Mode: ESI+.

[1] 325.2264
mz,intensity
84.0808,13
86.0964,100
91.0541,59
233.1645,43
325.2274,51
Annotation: Putatively Denatonium (C21H29N2O, [M]+): CC[N+](CC)(CC(=O)Nc1c(C)cccc1C)Cc1ccccc1. RT = 3.3 min.
Assigned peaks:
  84.0808 C5H10N+
  86.0964 C5H12N+
  91.0541 C7H7+ benzyl/tropylium
  233.1645 C14H21N2O+ (loss of C7H8)
  325.2274 C21H29N2O+ (precursor)

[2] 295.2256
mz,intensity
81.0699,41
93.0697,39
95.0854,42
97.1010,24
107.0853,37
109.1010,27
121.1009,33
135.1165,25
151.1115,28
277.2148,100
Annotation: Ion formula C18H31O3+; adduct and structure open. RT = 3.5 min.
Assigned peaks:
  81.0699 C6H9+
  93.0697 C7H9+
  95.0854 C7H11+
  97.1010 C7H13+
  107.0853 C8H11+
  109.1010 C8H13+
  135.1165 C10H15+
  151.1115 C10H15O+
  277.2148 C18H29O2+ (loss of H2O)

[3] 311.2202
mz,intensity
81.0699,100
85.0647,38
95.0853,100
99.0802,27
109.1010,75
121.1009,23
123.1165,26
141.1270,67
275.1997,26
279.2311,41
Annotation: Ion formula C18H31O4+; adduct and structure open. RT = 3.6 min.
Assigned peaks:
  81.0699 C6H9+
  85.0647 C5H9O+
  95.0853 C7H11+
  99.0802 C6H11O+
  109.1010 C8H13+
  141.1270 C9H17O+
  275.1997 C18H27O2+ (loss of 2 H2O)

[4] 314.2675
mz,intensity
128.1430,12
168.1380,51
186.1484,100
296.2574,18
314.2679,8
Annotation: C18H36NO3+; most likely C18H35NO3 as [M+H]+. No structure assigned. RT = 3.6 min.
Assigned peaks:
  128.1430 C8H18N+
  168.1380 C10H18NO+
  186.1484 C10H20NO2+
  296.2574 C18H34NO2+ (loss of H2O)
  314.2679 C18H36NO3+ (precursor)

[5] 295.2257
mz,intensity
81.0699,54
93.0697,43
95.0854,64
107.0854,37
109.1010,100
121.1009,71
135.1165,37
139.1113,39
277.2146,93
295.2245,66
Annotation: Ion formula C18H31O3+; adduct and structure open. RT = 3.6 min.
Assigned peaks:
  81.0699 C6H9+
  93.0697 C7H9+
  95.0854 C7H11+
  107.0854 C8H11+
  109.1010 C8H13+
  135.1165 C10H15+
  139.1113 C9H15O+
  277.2146 C18H29O2+ (loss of H2O)
  295.2245 C18H31O3+ (precursor)

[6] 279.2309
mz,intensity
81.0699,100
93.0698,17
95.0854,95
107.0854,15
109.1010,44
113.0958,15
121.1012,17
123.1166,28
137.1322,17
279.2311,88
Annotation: Lipid FA 18:3 (C18H30O2, [M+H]+), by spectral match. RT = 3.6 min.
Assigned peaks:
  81.0699 C6H9+
  93.0698 C7H9+
  95.0854 C7H11+
  107.0854 C8H11+
  109.1010 C8H13+
  137.1322 C10H17+
  279.2311 C18H31O2+ (precursor)

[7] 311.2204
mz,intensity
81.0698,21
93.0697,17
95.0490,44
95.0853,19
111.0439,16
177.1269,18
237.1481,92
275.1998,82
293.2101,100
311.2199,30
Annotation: Ion formula C18H31O4+; adduct and structure open. RT = 3.7 min.
Assigned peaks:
  81.0698 C6H9+
  93.0697 C7H9+
  95.0490 C6H7O+
  95.0853 C7H11+
  111.0439 C6H7O2+
  177.1269 C12H17O+
  237.1481 C14H21O3+ (loss of C4H10O)
  275.1998 C18H27O2+ (loss of 2 H2O)
  293.2101 C18H29O3+ (loss of H2O)
  311.2199 C18H31O4+ (precursor)

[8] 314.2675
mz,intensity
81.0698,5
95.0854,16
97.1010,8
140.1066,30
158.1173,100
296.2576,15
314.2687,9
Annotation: C18H36NO3+; most likely C18H35NO3 as [M+H]+. No structure assigned. RT = 3.8 min.
Assigned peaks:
  81.0698 C6H9+
  95.0854 C7H11+
  97.1010 C7H13+
  140.1066 C8H14NO+
  158.1173 C8H16NO2+
  296.2576 C18H34NO2+ (loss of H2O)
  314.2687 C18H36NO3+ (precursor)

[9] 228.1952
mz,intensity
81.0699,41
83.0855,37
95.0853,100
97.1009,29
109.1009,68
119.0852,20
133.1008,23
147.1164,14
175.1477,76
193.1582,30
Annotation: Ion formula C13H26NO2+; adduct and structure open. RT = 3.8 min.
Assigned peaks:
  81.0699 C6H9+
  83.0855 C6H11+
  95.0853 C7H11+
  97.1009 C7H13+
  109.1009 C8H13+
  119.0852 C9H11+
  133.1008 C10H13+ (loss of C3H13NO2)
  147.1164 C11H15+ (loss of C2H11NO2)
  175.1477 C13H19+ (loss of 2 H2O + NH3)
  193.1582 C13H21O+ (loss of H2O + NH3)

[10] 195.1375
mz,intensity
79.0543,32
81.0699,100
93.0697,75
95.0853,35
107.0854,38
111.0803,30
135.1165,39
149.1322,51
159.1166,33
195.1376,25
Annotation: Ion formula C12H19O2+; adduct and structure open. RT = 3.8 min.
Assigned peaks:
  79.0543 C6H7+
  81.0699 C6H9+
  93.0697 C7H9+
  95.0853 C7H11+
  107.0854 C8H11+ (loss of C4H8O2)
  111.0803 C7H11O+ (loss of C5H8O)
  135.1165 C10H15+ (loss of C2H4O2)
  149.1322 C11H17+ (loss of CH2O2)
  159.1166 C12H15+ (loss of 2 H2O)
  195.1376 C12H19O2+ (precursor)

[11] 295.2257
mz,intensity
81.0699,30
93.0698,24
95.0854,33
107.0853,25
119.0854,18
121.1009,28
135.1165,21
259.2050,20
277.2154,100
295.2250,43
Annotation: Ion formula C18H31O3+; adduct and structure open. RT = 3.9 min.
Assigned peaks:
  81.0699 C6H9+
  93.0698 C7H9+
  95.0854 C7H11+
  107.0853 C8H11+
  119.0854 C9H11+
  135.1165 C10H15+
  259.2050 C18H27O+ (loss of 2 H2O)
  277.2154 C18H29O2+ (loss of H2O)
  295.2250 C18H31O3+ (precursor)

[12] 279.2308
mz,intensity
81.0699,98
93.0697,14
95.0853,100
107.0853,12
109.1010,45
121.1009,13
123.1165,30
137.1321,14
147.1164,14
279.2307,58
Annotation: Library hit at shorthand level: FA 18:3 | C18H30O2 | [M+H]+. RT = 3.9 min.
Assigned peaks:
  81.0699 C6H9+
  93.0697 C7H9+
  95.0853 C7H11+
  107.0853 C8H11+
  109.1010 C8H13+
  137.1321 C10H17+
  147.1164 C11H15+
  279.2307 C18H31O2+ (precursor)

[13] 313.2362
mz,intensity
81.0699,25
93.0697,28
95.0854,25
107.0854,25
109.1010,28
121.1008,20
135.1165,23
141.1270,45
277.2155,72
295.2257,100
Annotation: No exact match. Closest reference: FA 18:2;O3 ([M+H-H2O]+ 311.2217), shifted by +2.0157 (+H2). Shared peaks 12, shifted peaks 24. Ion formula C18H33O4+. The scaffold is a hypothesis. RT = 3.9 min.
Assigned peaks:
  81.0699 C6H9+
  93.0697 C7H9+
  95.0854 C7H11+
  107.0854 C8H11+
  109.1010 C8H13+
  135.1165 C10H15+
  277.2155 C18H29O2+ (loss of 2 H2O)
  295.2257 C18H31O3+ (loss of H2O)

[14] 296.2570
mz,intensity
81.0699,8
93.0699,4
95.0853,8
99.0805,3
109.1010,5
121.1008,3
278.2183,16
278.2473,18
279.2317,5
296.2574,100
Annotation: Ion formula C18H34NO2+; adduct and structure open. RT = 3.9 min.
Assigned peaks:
  81.0699 C6H9+
  93.0699 C7H9+
  95.0853 C7H11+
  99.0805 C6H11O+
  109.1010 C8H13+
  278.2473 C18H32NO+ (loss of H2O)
  279.2317 C18H31O2+ (loss of NH3)
  296.2574 C18H34NO2+ (precursor)

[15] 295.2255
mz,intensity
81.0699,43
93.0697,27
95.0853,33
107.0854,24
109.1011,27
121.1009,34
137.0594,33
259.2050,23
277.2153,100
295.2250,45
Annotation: Ion formula C18H31O3+; adduct and structure open. RT = 4.0 min.
Assigned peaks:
  81.0699 C6H9+
  93.0697 C7H9+
  95.0853 C7H11+
  107.0854 C8H11+
  109.1011 C8H13+
  137.0594 C8H9O2+
  259.2050 C18H27O+ (loss of 2 H2O)
  277.2153 C18H29O2+ (loss of H2O)
  295.2250 C18H31O3+ (precursor)

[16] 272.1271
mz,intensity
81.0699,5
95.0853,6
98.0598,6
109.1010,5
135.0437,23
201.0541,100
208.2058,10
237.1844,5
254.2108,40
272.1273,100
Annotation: Ion formula C16H18NO3+; adduct and structure open. RT = 4.0 min.
Assigned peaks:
  81.0699 C6H9+
  95.0853 C7H11+
  98.0598 C5H8NO+
  109.1010 C8H13+
  135.0437 C8H7O2+
  201.0541 C12H9O3+ (loss of C4H9N)
  272.1273 C16H18NO3+ (precursor)

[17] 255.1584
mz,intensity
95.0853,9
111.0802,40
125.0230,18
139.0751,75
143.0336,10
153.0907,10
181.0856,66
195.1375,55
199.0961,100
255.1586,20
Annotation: Ion formula C14H23O4+; adduct and structure open. RT = 4.1 min.
Assigned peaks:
  95.0853 C7H11+
  111.0802 C7H11O+
  125.0230 C6H5O3+
  139.0751 C8H11O2+
  143.0336 C6H7O4+
  153.0907 C9H13O2+
  181.0856 C10H13O3+ (loss of C4H10O)
  195.1375 C12H19O2+ (loss of C2H4O2)
  199.0961 C10H15O4+ (loss of C4H8)
  255.1586 C14H23O4+ (precursor)

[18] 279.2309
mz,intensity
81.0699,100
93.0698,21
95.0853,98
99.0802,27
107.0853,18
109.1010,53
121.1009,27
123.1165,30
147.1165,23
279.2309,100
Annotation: Ion formula C18H31O2+; adduct and structure open. Possibly formed in the source. RT = 4.1 min.
Assigned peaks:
  81.0699 C6H9+
  93.0698 C7H9+
  95.0853 C7H11+
  99.0802 C6H11O+
  107.0853 C8H11+
  109.1010 C8H13+
  147.1165 C11H15+
  279.2309 C18H31O2+ (precursor)

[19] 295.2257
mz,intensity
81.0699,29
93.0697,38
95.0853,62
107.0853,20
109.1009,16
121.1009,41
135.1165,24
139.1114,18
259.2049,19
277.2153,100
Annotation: Ion formula C18H31O3+; adduct and structure open. RT = 4.1 min.
Assigned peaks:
  81.0699 C6H9+
  93.0697 C7H9+
  95.0853 C7H11+
  107.0853 C8H11+
  109.1009 C8H13+
  135.1165 C10H15+
  139.1114 C9H15O+
  259.2049 C18H27O+ (loss of 2 H2O)
  277.2153 C18H29O2+ (loss of H2O)

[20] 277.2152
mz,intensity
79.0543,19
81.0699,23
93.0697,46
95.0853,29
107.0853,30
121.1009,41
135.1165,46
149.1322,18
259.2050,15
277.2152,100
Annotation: Ion formula C18H29O2+; adduct and structure open. May be an in-source fragment of scan 19. RT = 4.1 min.
Assigned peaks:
  79.0543 C6H7+
  81.0699 C6H9+
  93.0697 C7H9+
  95.0853 C7H11+
  107.0853 C8H11+
  135.1165 C10H15+
  149.1322 C11H17+
  259.2050 C18H27O+ (loss of H2O)
  277.2152 C18H29O2+ (precursor)

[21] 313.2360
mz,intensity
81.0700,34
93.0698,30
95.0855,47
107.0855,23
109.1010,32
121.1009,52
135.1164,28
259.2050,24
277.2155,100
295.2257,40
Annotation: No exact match. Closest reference: FA 18:2;O3 ([M+H-H2O]+ 311.2217), shifted by +2.0157 (+H2). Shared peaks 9, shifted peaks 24. That gives C18H33O4+. Suggests two more hydrogens (a reduced form). The link is tentative. RT = 4.1 min.
Assigned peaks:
  81.0700 C6H9+
  93.0698 C7H9+
  95.0855 C7H11+
  107.0855 C8H11+
  109.1010 C8H13+
  135.1164 C10H15+
  259.2050 C18H27O+ (loss of 3 H2O)
  277.2155 C18H29O2+ (loss of 2 H2O)
  295.2257 C18H31O3+ (loss of H2O)

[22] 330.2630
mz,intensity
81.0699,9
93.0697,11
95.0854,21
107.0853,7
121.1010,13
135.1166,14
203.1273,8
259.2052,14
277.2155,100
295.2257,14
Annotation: C18H36NO4+; most likely C18H32O4 as [M+NH4]+. No structure assigned. Likely class: Fatty Acyls. RT = 4.1 min.
Assigned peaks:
  81.0699 C6H9+
  93.0697 C7H9+
  95.0854 C7H11+
  107.0853 C8H11+
  135.1166 C10H15+
  203.1273 C10H19O4+
  259.2052 C18H27O+ (loss of H9NO3)
  277.2155 C18H29O2+ (loss of 2 H2O + NH3)
  295.2257 C18H31O3+ (loss of H2O + NH3)

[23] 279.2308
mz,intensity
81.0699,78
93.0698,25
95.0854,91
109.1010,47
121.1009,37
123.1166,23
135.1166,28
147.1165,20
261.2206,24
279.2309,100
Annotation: Ion formula C18H31O2+; adduct and structure open. Possibly formed in the source. RT = 4.2 min.
Assigned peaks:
  81.0699 C6H9+
  93.0698 C7H9+
  95.0854 C7H11+
  109.1010 C8H13+
  135.1166 C10H15+
  147.1165 C11H15+
  261.2206 C18H29O+ (loss of H2O)
  279.2309 C18H31O2+ (precursor)

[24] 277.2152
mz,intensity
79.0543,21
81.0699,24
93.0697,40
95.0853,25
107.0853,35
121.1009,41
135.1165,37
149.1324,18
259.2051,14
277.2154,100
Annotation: Ion formula C18H29O2+; adduct and structure open. RT = 4.2 min.
Assigned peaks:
  79.0543 C6H7+
  81.0699 C6H9+
  93.0697 C7H9+
  95.0853 C7H11+
  107.0853 C8H11+
  135.1165 C10H15+
  149.1324 C11H17+
  259.2051 C18H27O+ (loss of H2O)
  277.2154 C18H29O2+ (precursor)

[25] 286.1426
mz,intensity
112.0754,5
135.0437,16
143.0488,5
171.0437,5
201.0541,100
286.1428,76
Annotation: Level 2: Piperine | C17H19NO3 | [M+H]+ | O=C(C=CC=Cc1ccc2c(c1)OCO2)N1CCCCC1. RT = 4.3 min.
Assigned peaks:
  112.0754 C6H10NO+ (piece *C(=O)N1CCCCC1)
  135.0437 C8H7O2+
  143.0488 C10H7O+
  171.0437 C11H7O2+
  201.0541 C12H9O3+ (piece *C(=O)C=CC=Cc1ccc2c(c1)OCO2)
  286.1428 C17H20NO3+ (precursor)

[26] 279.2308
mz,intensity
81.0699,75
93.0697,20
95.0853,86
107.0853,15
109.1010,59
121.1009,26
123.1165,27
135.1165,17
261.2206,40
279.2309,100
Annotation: Ion formula C18H31O2+; adduct and structure open. RT = 4.3 min.
Assigned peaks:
  81.0699 C6H9+
  93.0697 C7H9+
  95.0853 C7H11+
  107.0853 C8H11+
  109.1010 C8H13+
  135.1165 C10H15+
  261.2206 C18H29O+ (loss of H2O)
  279.2309 C18H31O2+ (precursor)

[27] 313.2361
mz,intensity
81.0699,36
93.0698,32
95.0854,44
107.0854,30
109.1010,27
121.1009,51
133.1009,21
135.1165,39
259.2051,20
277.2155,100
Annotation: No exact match. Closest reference: FA 18:2;O3 ([M+H-H2O]+ 311.2217), shifted by +2.0157 (+H2). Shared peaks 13, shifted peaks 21. Ion formula C18H33O4+. Likely change: two more hydrogens (a reduced form). The link is tentative. RT = 4.3 min.
Assigned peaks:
  81.0699 C6H9+
  93.0698 C7H9+
  95.0854 C7H11+
  107.0854 C8H11+
  109.1010 C8H13+
  133.1009 C10H13+
  135.1165 C10H15+
  259.2051 C18H27O+ (loss of 3 H2O)
  277.2155 C18H29O2+ (loss of 2 H2O)

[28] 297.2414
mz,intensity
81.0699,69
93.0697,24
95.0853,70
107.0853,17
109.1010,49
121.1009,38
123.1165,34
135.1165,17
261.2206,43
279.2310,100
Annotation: Ion formula C18H33O3+; adduct and structure open. RT = 4.3 min.
Assigned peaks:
  81.0699 C6H9+
  93.0697 C7H9+
  95.0853 C7H11+
  107.0853 C8H11+
  109.1010 C8H13+
  135.1165 C10H15+
  261.2206 C18H29O+ (loss of 2 H2O)
  279.2310 C18H31O2+ (loss of H2O)

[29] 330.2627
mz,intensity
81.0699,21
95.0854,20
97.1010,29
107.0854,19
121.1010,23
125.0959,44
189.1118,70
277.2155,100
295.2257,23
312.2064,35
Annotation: Ion formula C18H36NO4+; adduct and structure open. RT = 4.3 min.
Assigned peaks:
  81.0699 C6H9+
  95.0854 C7H11+
  97.1010 C7H13+
  107.0854 C8H11+
  125.0959 C8H13O+
  189.1118 C9H17O4+
  277.2155 C18H29O2+ (loss of 2 H2O + NH3)
  295.2257 C18H31O3+ (loss of H2O + NH3)

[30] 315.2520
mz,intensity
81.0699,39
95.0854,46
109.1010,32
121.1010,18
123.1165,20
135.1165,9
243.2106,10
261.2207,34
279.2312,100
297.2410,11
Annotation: C18H35O4+; most likely C18H34O4 as [M+H]+. No structure assigned. RT = 4.3 min.
Assigned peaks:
  81.0699 C6H9+
  95.0854 C7H11+
  109.1010 C8H13+
  135.1165 C10H15+
  243.2106 C18H27+ (loss of H8O4)
  261.2207 C18H29O+ (loss of 3 H2O)
  279.2312 C18H31O2+ (loss of 2 H2O)
  297.2410 C18H33O3+ (loss of H2O)
Possible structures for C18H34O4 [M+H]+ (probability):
  18-hydroxy-(9,10)-epoxy-octadecanoate, O=C(O)CCCCCCCC1OC1CCCCCCCCO (0.10)
  something else (0.90)

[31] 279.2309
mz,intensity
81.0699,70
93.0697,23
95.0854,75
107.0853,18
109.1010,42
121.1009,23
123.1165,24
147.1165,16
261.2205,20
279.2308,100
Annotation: Ion formula C18H31O2+; adduct and structure open. Likely class: Fatty Acyls. RT = 4.4 min.
Assigned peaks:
  81.0699 C6H9+
  93.0697 C7H9+
  95.0854 C7H11+
  107.0853 C8H11+
  109.1010 C8H13+
  147.1165 C11H15+
  261.2205 C18H29O+ (loss of H2O)
  279.2308 C18H31O2+ (precursor)

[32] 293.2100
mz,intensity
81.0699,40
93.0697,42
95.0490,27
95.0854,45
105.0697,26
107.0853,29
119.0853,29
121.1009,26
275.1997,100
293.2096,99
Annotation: Ion formula C18H29O3+; adduct and structure open. RT = 4.4 min.
Assigned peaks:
  81.0699 C6H9+
  93.0697 C7H9+
  95.0490 C6H7O+
  95.0854 C7H11+
  105.0697 C8H9+
  107.0853 C8H11+
  119.0853 C9H11+
  275.1997 C18H27O2+ (loss of H2O)
  293.2096 C18H29O3+ (precursor)

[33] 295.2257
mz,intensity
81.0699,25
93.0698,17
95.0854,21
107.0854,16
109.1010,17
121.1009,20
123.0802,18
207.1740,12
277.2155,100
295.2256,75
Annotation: Ion formula C18H31O3+; adduct and structure open. RT = 4.4 min.
Assigned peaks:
  81.0699 C6H9+
  93.0698 C7H9+
  95.0854 C7H11+
  107.0854 C8H11+
  109.1010 C8H13+
  123.0802 C8H11O+
  207.1740 C14H23O+ (loss of C4H8O2)
  277.2155 C18H29O2+ (loss of H2O)
  295.2256 C18H31O3+ (precursor)

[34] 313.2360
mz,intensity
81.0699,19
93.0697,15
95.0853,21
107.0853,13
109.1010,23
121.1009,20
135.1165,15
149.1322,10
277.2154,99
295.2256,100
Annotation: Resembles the [M+H-H2O]+ spectrum of FA 18:2;O3 (m/z 311.2217); the precursor differs by +H2. (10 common, 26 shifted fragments) Ion formula C18H33O4+. Likely change: two more hydrogens (a reduced form). The scaffold is a hypothesis. RT = 4.4 min.
Assigned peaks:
  81.0699 C6H9+
  93.0697 C7H9+
  95.0853 C7H11+
  107.0853 C8H11+
  109.1010 C8H13+
  135.1165 C10H15+
  149.1322 C11H17+
  277.2154 C18H29O2+ (loss of 2 H2O)
  295.2256 C18H31O3+ (loss of H2O)

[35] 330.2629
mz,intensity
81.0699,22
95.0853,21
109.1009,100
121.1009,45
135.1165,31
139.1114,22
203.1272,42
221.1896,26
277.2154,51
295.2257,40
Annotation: Ion formula C18H36NO4+; adduct and structure open. RT = 4.4 min.
Assigned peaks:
  81.0699 C6H9+
  95.0853 C7H11+
  109.1009 C8H13+
  135.1165 C10H15+
  139.1114 C9H15O+
  203.1272 C10H19O4+
  221.1896 C15H25O+
  277.2154 C18H29O2+ (loss of 2 H2O + NH3)
  295.2257 C18H31O3+ (loss of H2O + NH3)

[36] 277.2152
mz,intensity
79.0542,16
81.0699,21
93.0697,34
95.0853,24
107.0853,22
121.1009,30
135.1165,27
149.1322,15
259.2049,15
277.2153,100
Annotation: Ion formula C18H29O2+; adduct and structure open. RT = 4.4 min.
Assigned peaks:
  79.0542 C6H7+
  81.0699 C6H9+
  93.0697 C7H9+
  95.0853 C7H11+
  107.0853 C8H11+
  135.1165 C10H15+
  149.1322 C11H17+
  259.2049 C18H27O+ (loss of H2O)
  277.2153 C18H29O2+ (precursor)

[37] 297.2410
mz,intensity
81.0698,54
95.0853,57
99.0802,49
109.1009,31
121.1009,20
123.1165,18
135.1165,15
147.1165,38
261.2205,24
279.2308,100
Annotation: Ion formula C18H33O3+; adduct and structure open. RT = 4.5 min.
Assigned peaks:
  81.0698 C6H9+
  95.0853 C7H11+
  99.0802 C6H11O+
  109.1009 C8H13+
  135.1165 C10H15+
  147.1165 C11H15+
  261.2205 C18H29O+ (loss of 2 H2O)
  279.2308 C18H31O2+ (loss of H2O)

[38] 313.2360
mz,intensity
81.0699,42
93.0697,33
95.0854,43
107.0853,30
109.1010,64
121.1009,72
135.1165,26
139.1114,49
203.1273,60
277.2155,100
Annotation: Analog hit: FA 18:2;O3 | [M+H-H2O]+ | delta +2.0157 | +H2. (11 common, 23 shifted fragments) Ion formula C18H33O4+. The formula is firmer than the structure. RT = 4.5 min.
Assigned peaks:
  81.0699 C6H9+
  93.0697 C7H9+
  95.0854 C7H11+
  107.0853 C8H11+
  109.1010 C8H13+
  135.1165 C10H15+
  139.1114 C9H15O+
  277.2155 C18H29O2+ (loss of 2 H2O)

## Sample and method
Species: Homo sapiens
Instrument: Q Exactive
Sample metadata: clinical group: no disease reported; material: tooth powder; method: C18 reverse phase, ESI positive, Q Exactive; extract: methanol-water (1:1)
Data set: phase2 1000 teeth
